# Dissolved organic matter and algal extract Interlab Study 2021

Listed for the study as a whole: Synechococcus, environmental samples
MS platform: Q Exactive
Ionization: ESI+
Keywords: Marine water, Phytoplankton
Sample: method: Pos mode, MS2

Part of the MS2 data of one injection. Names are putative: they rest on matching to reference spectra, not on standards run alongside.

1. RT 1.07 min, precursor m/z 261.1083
261.1082 100 C10H17N2O6+ (precursor)
246.0851 11
244.1360 5
243.1376 2
225.0870 1 C10H13N2O4+ (loss of 2 H2O)
215.1034 2 C9H15N2O4+ (loss of CH2O2)
213.0874 4 C9H13N2O4+ (loss of CH4O2)
202.0948 12
167.0816 3 C8H11N2O2+ (loss of C2H6O4)
165.0010 3
153.0658 3 C7H9N2O2+
126.0555 2 C6H8NO2+
125.0714 2 C6H9N2O+
109.0290 1 C6H5O2+
98.9848 2
82.9456 4
80.9486 4
74.0609 2 C3H8NO+
-> Ion C10H17N2O6+, likely [M+H]+ of C10H16N2O6; structure open. Likely class: Carboxylic acids and derivatives.

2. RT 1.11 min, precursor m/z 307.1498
307.1498 100 C12H23N2O7+ (precursor)
289.1393 29 C12H21N2O6+ (loss of H2O)
271.1287 22 C12H19N2O5+ (loss of 2 H2O)
253.1180 16 C12H17N2O4+ (loss of 3 H2O)
235.1075 17 C12H15N2O3+ (loss of H8O4)
230.1019 5 C10H16NO5+ (loss of C2H7NO2)
212.0918 5 C10H14NO4+ (loss of C2H9NO3)
194.0816 11 C10H12NO3+
193.0971 13 C10H13N2O2+
167.0816 5 C8H11N2O2+
152.0706 10 C8H10NO2+
138.0548 5 C7H8NO2+
135.0441 7 C8H7O2+
134.0598 6 C8H8NO+
128.0705 5 C6H10NO2+
74.0607 8 C3H8NO+
60.0453 5 C2H6NO+
59.0613 6 C2H7N2+
-> Ion C12H23N2O7+, likely [M+H]+ of C12H22N2O7; structure open.

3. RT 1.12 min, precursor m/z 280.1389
280.1391 100 C11H22NO7+ (precursor)
262.1282 79 C11H20NO6+ (loss of H2O)
244.1179 23 C11H18NO5+ (loss of 2 H2O)
212.0916 15 C10H14NO4+ (loss of CH8O3)
194.0809 9 C10H12NO3+ (loss of CH10O4)
164.9206 8
160.0966 11 C7H14NO3+
152.0706 11 C8H10NO2+
149.0233 18 C8H5O3+
148.0966 9 C6H14NO3+
139.0390 9 C7H7O3+
134.0601 18 C8H8NO+
127.0392 8 C6H7O3+
125.0596 9 C7H9O2+
82.0658 8 C5H8N+
74.0607 14 C3H8NO+
59.0500 9 C3H7O+
58.0661 13 C3H8N+
-> Tentative composition C11H22NO7+.

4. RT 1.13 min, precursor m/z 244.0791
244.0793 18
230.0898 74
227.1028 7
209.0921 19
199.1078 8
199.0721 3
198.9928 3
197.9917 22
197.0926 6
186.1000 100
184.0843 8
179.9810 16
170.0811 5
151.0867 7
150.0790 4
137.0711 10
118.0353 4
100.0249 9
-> Not annotated.

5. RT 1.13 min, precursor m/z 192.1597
192.1596 100 C9H22NO3+ (precursor)
175.1525 5
174.1490 78 C9H20NO2+ (loss of H2O)
160.0969 16
156.1384 21 C9H18NO+ (loss of 2 H2O)
131.0704 12
128.0195 8
118.0866 4
116.1073 12 C6H14NO+ (loss of C3H8O2)
114.0917 3 C6H12NO+ (loss of C3H10O2)
104.1074 3
102.0554 4
98.0970 27 C6H12N+ (loss of C3H10O3)
98.0606 5
88.0762 4
86.0608 3
74.0609 8
59.0501 8 C3H7O+
-> [M+H]+ of C9H21NO3. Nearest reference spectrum Triisopropanolamine, OC(C)CN(CC(C)O)CC(C)O; the fit is partial, so an isomer is as likely.

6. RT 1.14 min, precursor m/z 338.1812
338.1815 100 C14H28NO8+ (precursor)
320.1732 10 C14H26NO7+ (loss of H2O)
319.1481 6
192.1232 37 C8H18NO4+
178.1083 6 C7H16NO4+
174.1125 41 C8H16NO3+
160.0970 21 C7H14NO3+
142.0865 10 C7H12NO2+
132.1021 9 C6H14NO2+
118.0866 23 C5H12NO2+
116.0708 8 C5H10NO2+
98.0606 14 C5H8NO+
88.0764 13 C4H10NO+
87.0447 9 C4H7O2+
85.0291 19 C4H5O2+
74.0609 20 C3H8NO+
71.0500 6 C4H7O+
58.0660 7 C3H8N+
-> Composition C14H28NO8+; not identified further.

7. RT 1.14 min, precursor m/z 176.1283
176.1279 100 C8H18NO3+ (precursor)
149.0120 2
125.0025 2
118.0581 4
117.0548 91 C5H9O3+ (loss of C3H9N)
116.0708 6 C5H10NO2+ (loss of C3H8O)
102.0917 3 C5H12NO+ (loss of C3H6O2)
102.0553 3 C4H8NO2+ (loss of C4H10O)
85.0290 16 C4H5O2+ (loss of C4H13NO)
84.0450 3 C4H6NO+ (loss of C4H12O2)
60.0816 6 C3H10N+
-> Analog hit: Carnitine | C[N+](C)(C)CC(O)CC(=O)O | [M]+ | delta +14.0157 | +CH2. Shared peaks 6, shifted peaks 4. Ion formula C8H18NO3+. The link is tentative.

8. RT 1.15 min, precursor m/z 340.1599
340.1595 100 C13H26NO9+ (precursor)
322.1490 55 C13H24NO8+ (loss of H2O)
308.1329 12 C12H22NO8+ (loss of CH4O)
304.1382 19 C13H22NO7+ (loss of 2 H2O)
290.1235 10 C12H20NO7+ (loss of CH6O2)
281.0170 7
162.0759 11 C6H12NO4+
160.0966 24 C7H14NO3+
146.0810 32 C6H12NO3+
115.0368 34
104.0710 8 C4H10NO2+
101.0601 10 C5H9O2+
96.0447 7 C5H6NO+
90.0554 7 C3H8NO2+
87.0446 10 C4H7O2+
85.0290 8 C4H5O2+
74.0608 17 C3H8NO+
60.0453 32 C2H6NO+
-> Ion C13H26NO9+, likely [M+H]+ of C13H25NO9; structure open.
Ranked candidates for C13H25NO9 [M+H]+: 0.20 Camiglibose, COC1OC(CN2CC(O)C(O)C(O)C2CO)C(O)C(O)C1O; 0.03 OCC1NC(CC2OC(CO)C(O)C(O)C2O)C(O)C(O)C1O; 0.77 not listed

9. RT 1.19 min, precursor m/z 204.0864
204.0860 10 C8H14NO5+ (precursor)
199.9881 5
197.9909 5
186.0758 10 C8H12NO4+ (loss of H2O)
181.9481 5
168.0651 14 C8H10NO3+ (loss of 2 H2O)
149.0231 5
144.0652 47 C6H10NO3+ (loss of C2H4O2)
138.0547 100 C7H8NO2+ (loss of CH6O3)
126.0549 75 C6H8NO2+ (loss of C2H6O3)
118.0350 5
100.0247 9
98.0604 14 C5H8NO+
97.0287 8 C5H5O2+
96.0447 12 C5H6NO+
85.0289 17 C4H5O2+
84.0449 44 C4H6NO+
60.0452 8 C2H6NO+
-> Composition C8H14NO5+; not identified further.

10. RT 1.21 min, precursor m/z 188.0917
188.0915 100 C8H14NO4+ (precursor)
170.0809 24 C8H12NO3+ (loss of H2O)
165.0066 23
152.0702 17 C8H10NO2+ (loss of 2 H2O)
146.0809 12 C6H12NO3+ (loss of C2H2O)
140.0706 13 C7H10NO2+ (loss of CH4O2)
137.0114 14
129.0546 11 C6H9O3+ (loss of C2H5NO)
128.0706 49 C6H10NO2+ (loss of C2H4O2)
126.0549 26 C6H8NO2+ (loss of C2H6O2)
111.0442 28 C6H7O2+ (loss of C2H7NO2)
110.0604 22 C6H8NO+ (loss of C2H6O3)
85.0290 22 C4H5O2+
84.0450 74 C4H6NO+
83.0498 24 C5H7O+
70.0658 14 C4H8N+
69.0342 12 C4H5O+
60.0452 16 C2H6NO+
-> Ion C8H14NO4+, likely [M+H]+ of C8H13NO4; structure open.

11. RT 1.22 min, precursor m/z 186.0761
186.0759 23 C8H12NO4+ (precursor)
168.0654 16 C8H10NO3+ (loss of H2O)
144.0654 49 C6H10NO3+ (loss of C2H2O)
139.0585 5
138.0549 100 C7H8NO2+ (loss of CH4O2)
127.0390 8 C6H7O3+ (loss of C2H5NO)
126.0551 33 C6H8NO2+ (loss of C2H4O2)
111.0442 3
109.0286 6 C6H5O2+ (loss of C2H7NO2)
98.0605 16 C5H8NO+ (loss of C3H4O3)
97.0289 10 C5H5O2+ (loss of C3H7NO2)
96.0448 15 C5H6NO+ (loss of C3H6O3)
84.9604 4
84.0450 8 C4H6NO+
81.0341 5 C5H5O+
70.0659 5 C4H8N+
69.0343 3
60.0453 6 C2H6NO+
-> Composition C8H12NO4+; not identified further.

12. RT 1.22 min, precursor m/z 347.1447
347.1444 100 C14H23N2O8+ (precursor)
332.1208 5
317.1344 2 C13H21N2O7+ (loss of CH2O)
314.1102 7
301.1026 2 C12H17N2O7+ (loss of C2H6O)
288.1308 3
283.0927 2 C12H15N2O6+ (loss of C2H8O2)
282.0841 4
279.0964 2
270.1209 4 C9H20NO8+ (loss of C5H3N)
255.0973 12 C11H15N2O5+ (loss of C3H8O3)
254.0896 2 C8H16NO8+ (loss of C6H7N)
239.1024 2 C11H15N2O4+
238.0952 2
230.0885 2 C6H16NO8+
211.1074 8 C10H15N2O3+
186.0997 6
185.0919 1 C8H13N2O3+
-> Ion C14H23N2O8+, likely [M+H]+ of C14H22N2O8; structure open. Likely class: Carboxylic acids and derivatives.

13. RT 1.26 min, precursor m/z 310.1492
310.1489 100 C12H24NO8+ (precursor)
292.1382 82 C12H22NO7+ (loss of H2O)
278.1220 40 C11H20NO7+ (loss of CH4O)
276.9388 13
274.1282 23 C12H20NO6+ (loss of 2 H2O)
260.1120 29 C11H18NO6+ (loss of CH6O2)
258.9287 13
146.0811 34 C6H12NO3+
130.0862 32 C6H12NO2+
127.0392 15 C6H7O3+
116.0707 40 C5H10NO2+
102.0551 12 C4H8NO2+
98.0603 18 C5H8NO+
87.0446 19 C4H7O2+
85.0290 16 C4H5O2+
84.0449 12 C4H6NO+
74.0608 29 C3H8NO+
60.0452 27 C2H6NO+
-> Ion C12H24NO8+, likely [M+H]+ of C12H23NO8; structure open. Likely class: Organooxygen compounds.

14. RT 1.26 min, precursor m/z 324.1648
324.1645 100 C13H26NO8+ (precursor)
306.1539 64 C13H24NO7+ (loss of H2O)
292.1387 30 C12H22NO7+ (loss of CH4O)
288.1437 13 C13H22NO6+ (loss of 2 H2O)
160.0966 30 C7H14NO3+
146.0810 46 C6H12NO3+
145.0492 10 C6H9O4+
130.0861 37 C6H12NO2+
127.0387 9 C6H7O3+
118.0864 16 C5H12NO2+
116.0705 12 C5H10NO2+
98.0604 16 C5H8NO+
97.0287 18 C5H5O2+
87.0445 16 C4H7O2+
85.0289 37 C4H5O2+
84.0448 12 C4H6NO+
74.0607 33 C3H8NO+
58.0659 15 C3H8N+
-> Ion C13H26NO8+, likely [M+H]+ of C13H25NO8; structure open. Likely class: Organooxygen compounds.

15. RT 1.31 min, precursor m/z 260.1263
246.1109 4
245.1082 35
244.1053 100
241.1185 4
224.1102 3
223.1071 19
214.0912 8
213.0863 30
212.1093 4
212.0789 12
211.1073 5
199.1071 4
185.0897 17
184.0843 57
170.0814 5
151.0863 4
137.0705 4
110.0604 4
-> Unknown.

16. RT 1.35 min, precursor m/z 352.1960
352.1963 100 C15H30NO8+ (precursor)
334.1857 6 C15H28NO7+ (loss of H2O)
174.1125 17 C8H16NO3+
132.1021 5 C6H14NO2+
130.0863 5 C6H12NO2+
127.0391 5 C6H7O3+
115.0392 8 C5H7O3+
99.0445 5 C5H7O2+
97.0288 7 C5H5O2+
88.0763 8 C4H10NO+
87.0448 5 C4H7O2+
86.0970 8 C5H12N+
85.0290 11 C4H5O2+
83.0498 6 C5H7O+
74.0608 4 C3H8NO+
73.0291 4 C3H5O2+
69.0343 5 C4H5O+
60.0817 15 C3H10N+
-> Composition C15H30NO8+; not identified further.

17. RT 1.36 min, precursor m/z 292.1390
292.1383 100 C12H22NO7+ (precursor)
274.1283 26 C12H20NO6+ (loss of H2O)
242.1027 10 C11H16NO5+ (loss of CH6O2)
139.0395 9 C7H7O3+
130.0861 34 C6H12NO2+
126.0551 11 C6H8NO2+
116.0707 23 C5H10NO2+
111.0444 11 C6H7O2+
98.0605 9 C5H8NO+
97.0290 10 C5H5O2+
88.0762 13 C4H10NO+
87.0445 11 C4H7O2+
85.0289 14 C4H5O2+
84.0451 19 C4H6NO+
74.0608 18 C3H8NO+
69.0342 10 C4H5O+
60.0453 11 C2H6NO+
58.0660 9 C3H8N+
-> Composition C12H22NO7+; not identified further.

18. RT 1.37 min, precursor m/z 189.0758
189.0757 24 C8H13O5+ (precursor)
171.0651 6 C8H11O4+ (loss of H2O)
153.0546 19 C8H9O3+ (loss of 2 H2O)
141.0544 16 C7H9O3+ (loss of CH4O2)
132.1019 40
129.0547 8 C6H9O3+ (loss of C2H4O2)
128.0708 9
127.0754 14 C7H11O2+ (loss of CH2O3)
125.0598 24 C7H9O2+ (loss of CH2O2 + H2O)
111.0444 100 C6H7O2+ (loss of C2H6O3)
99.0445 23 C5H7O2+ (loss of C3H6O3)
97.0289 11 C5H5O2+ (loss of C3H8O3)
88.0762 12
87.0446 8 C4H7O2+
84.0451 9
83.0498 15 C5H7O+
71.0499 11 C4H7O+
69.0343 7 C4H5O+
-> Composition C8H13O5+; not identified further.

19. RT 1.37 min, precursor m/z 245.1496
245.1495 11 C11H21N2O4+ (precursor)
200.0915 4 C9H14NO4+ (loss of C2H7N)
197.9912 2
186.0995 2
152.0703 3
73.0848 3
72.0815 100 C4H10N+
-> Composition C11H21N2O4+; not identified further.

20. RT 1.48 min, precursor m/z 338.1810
338.1812 57 C14H28NO8+ (precursor)
320.1707 22 C14H26NO7+ (loss of H2O)
306.1541 17 C13H24NO7+ (loss of CH4O)
174.1124 16 C8H16NO3+
160.0969 100 C7H14NO3+
144.1024 9 C7H14NO2+
142.0862 11 C7H12NO2+
130.0866 17 C6H12NO2+
118.0866 40 C5H12NO2+
102.0555 11 C4H8NO2+
98.0606 21 C5H8NO+
88.0763 10 C4H10NO+
87.0449 14 C4H7O2+
86.0608 8 C4H8NO+
85.0290 7 C4H5O2+
84.0450 7 C4H6NO+
74.0608 39 C3H8NO+
58.0662 12 C3H8N+
-> Ion C14H28NO8+, likely [M+H]+ of C14H27NO8; structure open.

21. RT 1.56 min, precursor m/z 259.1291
259.1287 100 C11H19N2O5+ (precursor)
245.1097 2
244.1053 23
241.1189 1 C11H17N2O4+ (loss of H2O)
223.1077 4 C11H15N2O3+ (loss of 2 H2O)
213.0867 6 C9H13N2O4+ (loss of C2H6O)
212.0790 3
211.1074 1 C10H15N2O3+ (loss of CH4O2)
199.1076 2 C9H15N2O3+ (loss of C2H4O2)
190.9528 1
185.0919 4 C8H13N2O3+ (loss of C3H6O2)
184.0842 12
170.0812 1 C8H12NO3+ (loss of C3H7NO2)
151.0867 2 C8H11N2O+
110.0601 1 C6H8NO+
84.0815 1 C5H10N+
84.0450 1 C4H6NO+
70.0659 2 C4H8N+
-> Ion C11H19N2O5+, likely [M+H]+ of C11H18N2O5; structure open.
Ranked candidates for C11H18N2O5 [M+H]+: 0.29 aplysiapalythine C, CN=C1CC(O)(CO)CC(NCC(=O)O)=C1OC; 0.06 COC1=C(NC=C(O)CO)CC(O)(CO)CC1=N (in silico); 0.65 not listed

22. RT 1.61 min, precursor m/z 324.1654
324.1659 94 C13H26NO8+ (precursor)
306.1548 52 C13H24NO7+ (loss of H2O)
292.1392 62 C12H22NO7+ (loss of CH4O)
274.1293 23 C12H20NO6+ (loss of CH6O2)
180.0691 16
146.0810 49 C6H12NO3+
130.0864 100 C6H12NO2+
128.0715 15 C6H10NO2+
127.0396 15 C6H7O3+
116.0709 37 C5H10NO2+
104.0712 17 C4H10NO2+
98.0608 21 C5H8NO+
88.0400 33 C3H6NO2+
87.0447 26 C4H7O2+
85.0294 47 C4H5O2+
84.0450 38 C4H6NO+
74.0609 37 C3H8NO+
60.0453 33 C2H6NO+
-> Ion C13H26NO8+, likely [M+H]+ of C13H25NO8; structure open.

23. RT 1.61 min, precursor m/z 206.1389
206.1386 100 C9H20NO4+ (precursor)
174.1123 23 C8H16NO3+ (loss of CH4O)
149.0232 8
142.0864 9 C7H12NO2+ (loss of C2H8O2)
132.1017 10 C6H14NO2+ (loss of C3H6O2)
128.0709 8 C6H10NO2+ (loss of C3H10O2)
118.0865 12 C5H12NO2+ (loss of C4H8O2)
116.0708 8 C5H10NO2+ (loss of C4H10O2)
116.0531 8
112.0758 7 C6H10NO+ (loss of C3H10O3)
99.0445 49 C5H7O2+
98.0603 16 C5H8NO+
97.0653 11 C6H9O+
88.0761 7 C4H10NO+
86.0970 17 C5H12N+
75.0449 15 C3H7O2+
74.0608 12 C3H8NO+
71.0500 10 C4H7O+
-> Composition C9H20NO4+; not identified further.

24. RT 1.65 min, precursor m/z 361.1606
361.1607 100 C15H25N2O8+ (precursor)
346.1377 6
331.1497 2 C14H23N2O7+ (loss of CH2O)
328.1266 10
316.1260 2
315.1186 3 C13H19N2O7+ (loss of C2H6O)
297.1072 3 C13H17N2O6+ (loss of C2H8O2)
296.1008 7
293.1132 2 C14H17N2O5+ (loss of CH8O3)
287.1238 2 C12H19N2O6+ (loss of C3H6O2)
286.1154 2
270.1175 2
269.1133 26 C12H17N2O5+ (loss of C3H8O3)
268.1054 5 C9H18NO8+ (loss of C6H7N)
244.1058 5 C7H18NO8+
213.0871 2 C9H13N2O4+
185.0921 2 C8H13N2O3+
184.0846 3
-> Ion C15H25N2O8+, likely [M+H]+ of C15H24N2O8; structure open. Likely class: Carboxylic acids and derivatives.

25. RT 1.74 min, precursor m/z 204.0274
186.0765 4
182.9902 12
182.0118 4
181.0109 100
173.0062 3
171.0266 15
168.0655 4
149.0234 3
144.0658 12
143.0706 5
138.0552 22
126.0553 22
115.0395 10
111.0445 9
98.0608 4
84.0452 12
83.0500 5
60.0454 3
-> No annotation.

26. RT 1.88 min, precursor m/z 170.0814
170.0813 16 C8H12NO3+ (precursor)
148.0185 47
146.9615 65
141.9703 20
130.0081 16
128.9510 48
128.0709 100 C6H10NO2+ (loss of C2H2O)
128.0195 21
126.0553 19 C6H8NO2+ (loss of C2H4O)
111.0445 75 C6H7O2+ (loss of C2H5NO)
110.0605 33 C6H8NO+ (loss of C2H4O2)
97.0082 32
89.0716 17
86.0608 22 C4H8NO+ (loss of C4H4O2)
84.0452 74 C4H6NO+ (loss of C4H6O2)
83.0499 83 C5H7O+ (loss of C3H5NO2)
82.0659 18 C5H8N+ (loss of C3H4O3)
60.0453 15 C2H6NO+
-> Composition C8H12NO3+; not identified further.

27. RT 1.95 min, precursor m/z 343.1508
343.1501 100 C15H23N2O7+ (precursor)
328.1264 9
311.1238 2 C14H19N2O6+ (loss of CH4O)
310.1155 4
297.1446 7 C14H21N2O5+ (loss of CH2O2)
297.1081 10 C13H17N2O6+ (loss of C2H6O)
293.1127 1 C14H17N2O5+ (loss of CH6O2)
284.1371 3
283.1284 8 C13H19N2O5+ (loss of C2H4O2)
282.1212 5
275.1035 1 C14H15N2O4+ (loss of CH8O3)
265.1185 2 C13H17N2O4+ (loss of C2H6O3)
255.0977 7 C11H15N2O5+ (loss of C4H8O2)
253.1185 3 C12H17N2O4+ (loss of C3H6O3)
247.1066 2
193.0974 2 C10H13N2O2+
175.0866 1 C10H11N2O+
138.0551 2 C7H8NO2+
-> Ion C15H23N2O7+, likely [M+H]+ of C15H22N2O7; structure open.

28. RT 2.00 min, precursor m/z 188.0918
188.0918 61 C8H14NO4+ (precursor)
170.0811 40 C8H12NO3+ (loss of H2O)
146.0812 55 C6H12NO3+ (loss of C2H2O)
130.0865 14 C6H12NO2+ (loss of C2H2O2)
129.0549 10 C6H9O3+ (loss of C2H5NO)
128.0707 97 C6H10NO2+ (loss of C2H4O2)
126.0552 42 C6H8NO2+ (loss of C2H6O2)
112.0761 12 C6H10NO+ (loss of C2H4O3)
111.0444 43 C6H7O2+ (loss of C2H7NO2)
110.0604 30 C6H8NO+ (loss of C2H6O3)
100.0762 9 C5H10NO+ (loss of C3H4O3)
86.0607 18 C4H8NO+
85.0291 19 C4H5O2+
84.0451 100 C4H6NO+
83.0499 32 C5H7O+
72.0452 11 C3H6NO+
70.0660 10 C4H8N+
60.0453 25 C2H6NO+
-> Composition C8H14NO4+; not identified further.

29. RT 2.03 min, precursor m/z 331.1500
331.1492 100 C14H23N2O7+ (precursor)
316.1273 16
295.1282 7 C14H19N2O5+ (loss of 2 H2O)
285.1069 5 C12H17N2O6+ (loss of C2H6O)
284.0983 3
271.1277 4 C12H19N2O5+ (loss of C2H4O2)
257.1126 11 C11H17N2O5+ (loss of C3H6O2)
256.1044 14
253.1185 3 C12H17N2O4+ (loss of C2H6O3)
194.0807 7 C10H12NO3+
168.0654 4 C8H10NO3+
152.0704 4 C8H10NO2+
138.0546 3 C7H8NO2+
134.0598 3 C8H8NO+
116.0709 4 C5H10NO2+
115.0864 3 C5H11N2O+
111.0438 3 C6H7O2+
84.0450 4 C4H6NO+
-> Ion C14H23N2O7+, likely [M+H]+ of C14H22N2O7; structure open.
